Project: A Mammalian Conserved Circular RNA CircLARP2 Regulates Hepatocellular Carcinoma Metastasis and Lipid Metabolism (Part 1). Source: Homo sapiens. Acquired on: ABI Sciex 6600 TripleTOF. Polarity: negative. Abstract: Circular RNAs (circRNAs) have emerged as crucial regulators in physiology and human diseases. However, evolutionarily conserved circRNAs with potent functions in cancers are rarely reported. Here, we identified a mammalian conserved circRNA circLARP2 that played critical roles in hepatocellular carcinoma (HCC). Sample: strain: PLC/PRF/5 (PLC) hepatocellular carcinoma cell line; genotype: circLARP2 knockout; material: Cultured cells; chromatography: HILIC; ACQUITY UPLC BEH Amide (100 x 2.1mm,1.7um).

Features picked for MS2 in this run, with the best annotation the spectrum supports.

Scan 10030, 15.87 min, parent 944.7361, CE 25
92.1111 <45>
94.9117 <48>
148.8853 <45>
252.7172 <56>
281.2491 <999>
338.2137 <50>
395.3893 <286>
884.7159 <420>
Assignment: phosphatidylcholine; PC 18:1_26:0; C52H102NO8P; [M+HCOO]-. Chain lengths come from the fragments; sn-positions and double-bond positions are open.
Fragment ions: 884.7159 C51H99NO8P- loss of C2H4O2 | 338.2137 C22H28NO2- | 281.2491 C18H33O2-

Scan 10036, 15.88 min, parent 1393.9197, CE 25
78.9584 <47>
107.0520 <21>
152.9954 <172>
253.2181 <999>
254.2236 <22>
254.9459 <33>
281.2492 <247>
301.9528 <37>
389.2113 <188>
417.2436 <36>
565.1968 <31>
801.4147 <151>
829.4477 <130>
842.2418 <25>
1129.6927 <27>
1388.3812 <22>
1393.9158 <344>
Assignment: Unknown.

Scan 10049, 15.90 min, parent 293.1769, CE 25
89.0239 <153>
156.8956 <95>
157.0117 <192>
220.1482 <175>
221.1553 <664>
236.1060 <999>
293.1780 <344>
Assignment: C17H25O4-; most likely C17H26O4 as [M-H]-. No structure assigned.
Fragment ions: 293.1780 C17H25O4- (precursor) | 236.1060 C13H16O4-• | 221.1553 C14H21O2- loss of C3H4O2 | 220.1482 C14H20O2-• | 89.0239 C3H5O3-

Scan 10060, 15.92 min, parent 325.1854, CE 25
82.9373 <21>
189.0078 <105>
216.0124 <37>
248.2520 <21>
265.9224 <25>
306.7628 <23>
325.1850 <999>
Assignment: Unknown.

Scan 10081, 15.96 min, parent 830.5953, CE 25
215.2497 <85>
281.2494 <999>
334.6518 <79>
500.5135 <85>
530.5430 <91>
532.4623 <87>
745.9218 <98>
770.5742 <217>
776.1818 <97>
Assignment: [M+HCOO]- of PC 18:1_18:1, C44H84NO8P (rule-based lipid annotation).
Fragment ions: 770.5742 C43H81NO8P- loss of C2H4O2 | 281.2494 C18H33O2-

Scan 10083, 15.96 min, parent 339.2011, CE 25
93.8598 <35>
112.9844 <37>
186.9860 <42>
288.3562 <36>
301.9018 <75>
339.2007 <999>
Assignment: Unassigned.

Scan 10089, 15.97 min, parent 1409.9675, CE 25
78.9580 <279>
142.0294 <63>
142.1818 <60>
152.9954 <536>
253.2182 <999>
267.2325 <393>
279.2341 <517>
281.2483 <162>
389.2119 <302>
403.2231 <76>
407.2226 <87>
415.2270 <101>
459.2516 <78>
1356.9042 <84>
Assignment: Not annotated.

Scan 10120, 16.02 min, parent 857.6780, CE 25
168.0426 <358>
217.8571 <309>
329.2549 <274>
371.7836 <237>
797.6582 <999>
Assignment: [M+HCOO]- of SM 42:2;O2, C47H93N2O6P (rule-based lipid annotation).
Fragment ions: 797.6582 C46H90N2O6P- loss of C2H4O2 | 168.0426 C8H8O4-•

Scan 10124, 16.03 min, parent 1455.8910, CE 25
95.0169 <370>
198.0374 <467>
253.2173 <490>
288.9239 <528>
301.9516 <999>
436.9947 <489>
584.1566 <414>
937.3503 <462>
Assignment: Unassigned.

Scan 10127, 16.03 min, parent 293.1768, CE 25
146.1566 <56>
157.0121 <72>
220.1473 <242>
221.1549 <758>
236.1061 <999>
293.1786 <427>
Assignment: Ion formula C17H25O4-; adduct and structure open.
Fragment ions: 293.1786 C17H25O4- (precursor) | 236.1061 C13H16O4-• | 221.1549 C14H21O2- loss of C3H4O2 | 220.1473 C14H20O2-•

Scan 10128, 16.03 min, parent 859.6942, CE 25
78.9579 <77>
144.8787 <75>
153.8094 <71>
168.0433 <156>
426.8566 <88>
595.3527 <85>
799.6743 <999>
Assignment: SM 42:1;O2, C47H95N2O6P, [M+HCOO]-; sphingomyelin by its class-specific fragments.
Fragment ions: 799.6743 C46H92N2O6P- loss of C2H4O2 | 168.0433 C4H11NO4P-

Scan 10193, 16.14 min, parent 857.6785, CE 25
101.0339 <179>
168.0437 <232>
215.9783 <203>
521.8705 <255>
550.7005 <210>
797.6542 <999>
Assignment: sphingomyelin; SM 42:2;O2; C47H93N2O6P; [M+HCOO]-.
Fragment ions: 797.6542 C46H90N2O6P- loss of C2H4O2 | 168.0437 C4H11NO4P-

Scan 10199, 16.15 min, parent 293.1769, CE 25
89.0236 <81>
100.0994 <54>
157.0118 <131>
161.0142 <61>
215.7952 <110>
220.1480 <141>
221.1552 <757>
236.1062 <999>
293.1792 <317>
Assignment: C17H25O4-; most likely C17H26O4 as [M-H]-. No structure assigned.
Fragment ions: 293.1792 C17H25O4- (precursor) | 236.1062 C13H16O4-• | 221.1552 C14H21O2- loss of C3H4O2 | 220.1480 C14H20O2-•

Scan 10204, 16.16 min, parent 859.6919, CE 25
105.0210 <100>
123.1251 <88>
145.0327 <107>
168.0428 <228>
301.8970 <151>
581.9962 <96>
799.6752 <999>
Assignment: sphingomyelin; SM 42:1;O2; C47H95N2O6P; [M+HCOO]-.
Fragment ions: 168.0428 C4H11NO4P-

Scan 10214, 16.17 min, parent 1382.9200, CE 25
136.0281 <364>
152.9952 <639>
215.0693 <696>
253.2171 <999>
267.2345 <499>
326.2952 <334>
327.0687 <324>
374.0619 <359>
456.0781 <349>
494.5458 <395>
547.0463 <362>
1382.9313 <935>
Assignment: No confident match or formula.

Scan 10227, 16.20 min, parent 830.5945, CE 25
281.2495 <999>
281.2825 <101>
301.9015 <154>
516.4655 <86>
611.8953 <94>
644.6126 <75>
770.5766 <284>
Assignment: phosphatidylcholine; PC 18:1_18:1; C44H84NO8P; [M+HCOO]-. Chain lengths come from the fragments; sn-positions and double-bond positions are open.
Fragment ions: 516.4655 C30H62NO5- | 281.2495 C18H33O2-

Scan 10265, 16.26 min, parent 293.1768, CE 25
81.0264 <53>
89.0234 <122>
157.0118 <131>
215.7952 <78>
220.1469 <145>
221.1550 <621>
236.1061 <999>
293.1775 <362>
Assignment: C17H25O4-; most likely C17H26O4 as [M-H]-. No structure assigned.
Fragment ions: 293.1775 C17H25O4- (precursor) | 236.1061 C13H16O4-• | 221.1550 C14H21O2- loss of C3H4O2 | 220.1469 C14H20O2-•

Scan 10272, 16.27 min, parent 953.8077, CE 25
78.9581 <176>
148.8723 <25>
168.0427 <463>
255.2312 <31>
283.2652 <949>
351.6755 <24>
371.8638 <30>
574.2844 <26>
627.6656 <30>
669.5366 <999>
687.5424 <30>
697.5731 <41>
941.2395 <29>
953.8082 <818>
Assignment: Not annotated.

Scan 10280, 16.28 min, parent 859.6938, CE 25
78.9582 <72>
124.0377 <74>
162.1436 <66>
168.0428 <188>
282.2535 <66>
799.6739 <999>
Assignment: Level 3: SM 42:1;O2 | C47H95N2O6P | [M+HCOO]-. Only the total of carbons and double bonds is known.
Fragment ions: 799.6739 C46H92N2O6P- loss of C2H4O2 | 168.0428 C4H11NO4P-

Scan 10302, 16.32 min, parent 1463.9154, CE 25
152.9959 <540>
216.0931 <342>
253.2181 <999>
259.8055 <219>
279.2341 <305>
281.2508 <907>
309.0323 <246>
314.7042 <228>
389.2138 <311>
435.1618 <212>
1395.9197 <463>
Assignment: Unassigned.

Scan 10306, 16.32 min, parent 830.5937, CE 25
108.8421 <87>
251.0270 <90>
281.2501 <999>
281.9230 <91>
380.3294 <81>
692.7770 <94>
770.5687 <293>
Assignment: PC 18:1_18:1, C44H84NO8P, [M+HCOO]-; phosphatidylcholine by its class-specific fragments. Chain lengths come from the fragments; sn-positions and double-bond positions are open.
Fragment ions: 281.2501 C18H33O2-

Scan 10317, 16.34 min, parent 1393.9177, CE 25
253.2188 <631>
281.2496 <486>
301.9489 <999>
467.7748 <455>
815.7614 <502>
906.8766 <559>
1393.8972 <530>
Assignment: No confident match or formula.
